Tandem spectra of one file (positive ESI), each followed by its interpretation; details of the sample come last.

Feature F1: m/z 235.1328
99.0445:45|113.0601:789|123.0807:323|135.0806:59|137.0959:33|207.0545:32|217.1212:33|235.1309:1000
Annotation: Unknown. Retention 1.0 min.

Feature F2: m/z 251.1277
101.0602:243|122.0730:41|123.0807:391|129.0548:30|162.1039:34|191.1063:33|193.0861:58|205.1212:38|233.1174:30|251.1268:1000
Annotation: Unknown. Retention 1.1 min.

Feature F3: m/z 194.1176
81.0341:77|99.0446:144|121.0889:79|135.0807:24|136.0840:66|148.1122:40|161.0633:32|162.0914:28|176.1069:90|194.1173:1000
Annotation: Composition C11H16NO2+; not identified further. Confidence 0.99. Retention 1.1 min.

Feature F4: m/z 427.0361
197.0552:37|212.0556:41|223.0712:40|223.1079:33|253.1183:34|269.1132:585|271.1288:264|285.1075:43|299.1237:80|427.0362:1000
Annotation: Not annotated. Retention 1.2 min.

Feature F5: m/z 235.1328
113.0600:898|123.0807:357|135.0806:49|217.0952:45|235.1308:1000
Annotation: Not annotated. Retention 1.2 min.

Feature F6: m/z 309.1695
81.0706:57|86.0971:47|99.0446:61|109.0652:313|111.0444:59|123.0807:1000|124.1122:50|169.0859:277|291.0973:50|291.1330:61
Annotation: Composition C17H25O5+; not identified further. Confidence 0.98. Retention 1.2 min.

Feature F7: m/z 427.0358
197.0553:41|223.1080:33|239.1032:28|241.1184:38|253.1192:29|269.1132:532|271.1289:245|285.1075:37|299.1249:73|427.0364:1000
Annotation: No annotation. Retention 1.3 min.

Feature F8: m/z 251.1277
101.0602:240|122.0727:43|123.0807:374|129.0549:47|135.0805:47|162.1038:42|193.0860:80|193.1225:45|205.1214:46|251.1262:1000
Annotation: Unassigned. Retention 1.3 min.

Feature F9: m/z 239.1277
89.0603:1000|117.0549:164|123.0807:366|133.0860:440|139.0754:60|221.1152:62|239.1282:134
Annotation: C13H19O4+; most likely C13H18O4 as [M+H]+. No structure assigned. Confidence 0.93. Retention 1.3 min.

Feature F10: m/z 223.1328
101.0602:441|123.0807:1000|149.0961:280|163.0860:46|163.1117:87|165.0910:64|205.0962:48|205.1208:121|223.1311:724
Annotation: Unassigned. Retention 1.3 min.

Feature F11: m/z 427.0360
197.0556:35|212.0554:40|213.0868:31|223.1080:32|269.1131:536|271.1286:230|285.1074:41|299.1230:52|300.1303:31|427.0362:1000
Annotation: Unassigned. Retention 1.4 min.

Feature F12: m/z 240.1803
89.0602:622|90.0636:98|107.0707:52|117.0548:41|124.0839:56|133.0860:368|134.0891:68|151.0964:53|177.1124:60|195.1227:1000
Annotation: C10H26NO5+; most likely C10H22O5 as [M+NH4]+. No structure assigned. Likely class: Organooxygen compounds. Confidence 0.92. Retention 1.4 min.
Ranked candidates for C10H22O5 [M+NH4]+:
43% 3,6,9,12-Tetraoxatetradecan-1-ol, CCOCCOCCOCCOCCO
57% none of these

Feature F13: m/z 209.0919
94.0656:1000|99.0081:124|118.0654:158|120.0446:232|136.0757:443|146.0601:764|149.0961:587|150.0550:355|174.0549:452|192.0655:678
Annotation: [M+H]+ of Kynurenine (C10H12N2O3); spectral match. OC(=O)C(N)CC(=O)c1ccccc1N. (Organic oxygen compounds / Organooxygen compounds). Retention 1.5 min.

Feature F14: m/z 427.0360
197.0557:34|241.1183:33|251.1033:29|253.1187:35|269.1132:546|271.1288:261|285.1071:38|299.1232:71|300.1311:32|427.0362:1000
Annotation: No confident match or formula. Retention 1.5 min.

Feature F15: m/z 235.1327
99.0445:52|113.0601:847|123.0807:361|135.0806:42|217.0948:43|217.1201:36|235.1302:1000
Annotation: No confident match or formula. Retention 1.5 min.

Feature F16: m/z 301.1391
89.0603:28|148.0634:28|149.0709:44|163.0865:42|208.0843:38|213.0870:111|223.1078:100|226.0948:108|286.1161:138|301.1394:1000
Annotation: C13H21N2O6+; most likely C13H20N2O6 as [M+H]+. No structure assigned. Confidence 0.91. Retention 1.5 min.

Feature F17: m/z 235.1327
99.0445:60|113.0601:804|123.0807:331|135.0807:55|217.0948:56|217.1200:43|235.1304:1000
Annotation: Not annotated. Retention 1.6 min.

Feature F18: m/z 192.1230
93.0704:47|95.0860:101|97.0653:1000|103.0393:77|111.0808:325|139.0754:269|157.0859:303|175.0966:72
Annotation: Composition C8H18NO4+; not identified further. Confidence 1.00. Retention 1.7 min.

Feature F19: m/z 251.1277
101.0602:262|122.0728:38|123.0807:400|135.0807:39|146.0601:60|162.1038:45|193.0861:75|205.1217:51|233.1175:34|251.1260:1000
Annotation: No annotation. Retention 1.7 min.

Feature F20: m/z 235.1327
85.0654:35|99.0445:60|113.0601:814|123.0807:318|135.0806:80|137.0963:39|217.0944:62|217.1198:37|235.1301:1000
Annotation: Not annotated. Retention 1.8 min.

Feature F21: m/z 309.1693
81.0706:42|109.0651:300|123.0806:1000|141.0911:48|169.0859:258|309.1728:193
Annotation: Composition C17H25O5+; not identified further. Confidence 0.98. Retention 1.8 min.

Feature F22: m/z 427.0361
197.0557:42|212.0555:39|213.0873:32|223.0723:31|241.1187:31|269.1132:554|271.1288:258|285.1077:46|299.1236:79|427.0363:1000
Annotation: Not annotated. Retention 1.8 min.

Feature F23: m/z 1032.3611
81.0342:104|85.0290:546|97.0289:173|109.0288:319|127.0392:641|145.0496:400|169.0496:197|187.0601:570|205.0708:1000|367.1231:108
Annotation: C38H66NO31+; most likely C38H62O31 as [M+NH4]+. No structure assigned. Likely class: Organooxygen compounds. Confidence 0.96. Retention 2.0 min.
Ranked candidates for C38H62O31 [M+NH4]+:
18% 6-O-acetyl-alpha-cyclodextrin, CC(=O)OCC1OC2OC3C(CO)OC(OC4C(CO)OC(OC5C(CO)OC(OC6C(CO)OC(OC7C(CO)OC(OC1C(O)C2O)C(O)C7O)C(O)C6O)C(O)C5O)C(O)C4O)C(O)C3O
6% CC(=O)OC1C(O)C2OC(CO)C1OC1OC(CO)C(OC3OC(CO)C(OC4OC(CO)C(OC5OC(CO)C(OC6OC(CO)C(O2)C(O)C6O)C(O)C5O)C(O)C4O)C(O)C3O)C(O)C1O
76% none of these

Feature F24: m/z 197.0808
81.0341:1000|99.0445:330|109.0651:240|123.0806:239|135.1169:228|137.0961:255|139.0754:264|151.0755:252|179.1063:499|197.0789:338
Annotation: Composition C10H13O4+; not identified further. Confidence 1.00. Retention 2.0 min.

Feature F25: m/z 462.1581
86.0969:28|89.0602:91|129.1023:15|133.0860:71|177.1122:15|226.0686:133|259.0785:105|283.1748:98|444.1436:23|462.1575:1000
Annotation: C17H29NNaO12+; most likely C17H29NO12 as [M+Na]+. No structure assigned. Likely class: Organooxygen compounds. Confidence 0.96. Retention 2.0 min.

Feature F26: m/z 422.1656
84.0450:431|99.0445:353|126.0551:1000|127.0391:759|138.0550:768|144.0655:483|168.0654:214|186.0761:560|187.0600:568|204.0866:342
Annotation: Composition C17H28NO11+; not identified further. Likely class: Organooxygen compounds. Confidence 1.00. Retention 2.0 min.

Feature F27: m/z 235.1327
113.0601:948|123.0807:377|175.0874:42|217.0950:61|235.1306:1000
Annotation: Unknown. Retention 2.1 min.

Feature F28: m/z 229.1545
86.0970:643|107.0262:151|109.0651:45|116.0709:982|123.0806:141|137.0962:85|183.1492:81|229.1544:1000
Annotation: C11H21N2O3+; most likely C11H20N2O3 as [M+H]+. No structure assigned. Likely class: Carboxylic acids and derivatives. Confidence 1.00. Retention 2.1 min.

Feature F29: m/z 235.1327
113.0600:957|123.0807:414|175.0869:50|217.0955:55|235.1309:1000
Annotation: Unknown. Retention 2.2 min.

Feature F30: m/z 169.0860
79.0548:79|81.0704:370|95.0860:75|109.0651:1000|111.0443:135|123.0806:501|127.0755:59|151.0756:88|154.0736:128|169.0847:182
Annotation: C9H13O3+; most likely C9H12O3 as [M+H]+. No structure assigned. Confidence 0.94. Retention 2.2 min.
Ranked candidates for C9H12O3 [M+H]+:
22% 3-methyl-2-(3-oxobutyl)-2H-furan-5-one, CC(=O)CCC1OC(=O)C=C1C
10% 3,5-dimethyl-5-(2-oxopropyl)furan-2-one, CC(=O)CC1(C)C=C(C)C(=O)O1
5% CC(=O)CCC1=C(C)COC1=O (in silico)
63% none of these

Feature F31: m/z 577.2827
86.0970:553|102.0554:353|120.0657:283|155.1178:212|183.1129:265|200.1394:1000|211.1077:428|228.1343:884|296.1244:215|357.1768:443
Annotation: C23H41N6O11+; most likely C23H40N6O11 as [M+H]+. No structure assigned. Likely class: Carboxylic acids and derivatives. Confidence 1.00. Retention 2.2 min.

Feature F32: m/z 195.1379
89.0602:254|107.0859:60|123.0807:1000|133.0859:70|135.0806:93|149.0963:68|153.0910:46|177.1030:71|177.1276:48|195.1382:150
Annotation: Composition C12H19O2+; not identified further. Confidence 0.99. Retention 2.2 min.

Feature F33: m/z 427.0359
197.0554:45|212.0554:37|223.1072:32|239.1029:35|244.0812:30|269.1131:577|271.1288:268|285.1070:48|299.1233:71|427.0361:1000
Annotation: Unassigned. Retention 2.2 min.

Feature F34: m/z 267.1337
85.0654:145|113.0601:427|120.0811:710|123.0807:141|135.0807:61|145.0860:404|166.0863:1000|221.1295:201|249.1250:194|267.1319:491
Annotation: C13H19N2O4+; most likely C13H18N2O4 as [M+H]+. No structure assigned. Likely class: Carboxylic acids and derivatives. Confidence 0.97. Retention 2.4 min.

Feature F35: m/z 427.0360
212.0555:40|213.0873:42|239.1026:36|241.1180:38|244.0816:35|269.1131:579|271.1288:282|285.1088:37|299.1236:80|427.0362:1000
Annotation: Unknown. Retention 2.5 min.

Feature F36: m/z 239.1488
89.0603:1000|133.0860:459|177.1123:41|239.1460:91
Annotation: Composition C10H23O6+; not identified further. Likely class: Organooxygen compounds. Confidence 1.00. Retention 2.5 min.

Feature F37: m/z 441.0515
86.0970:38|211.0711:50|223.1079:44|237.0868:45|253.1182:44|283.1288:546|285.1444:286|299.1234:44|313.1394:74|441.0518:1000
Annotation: Unassigned. Retention 2.6 min.

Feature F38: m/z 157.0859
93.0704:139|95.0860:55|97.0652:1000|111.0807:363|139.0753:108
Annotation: Composition C8H13O3+; not identified further. Likely class: Lactones. Confidence 1.00. Retention 2.6 min.

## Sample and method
Source given for the study: environmental samples
Instrument: Q Exactive
Material: seawater dissolved organic matter
Extract: PPL solid-phase extraction
Project: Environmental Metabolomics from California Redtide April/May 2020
Keywords: DOM, Environmental Metabolomics, Red Tide, Bloom
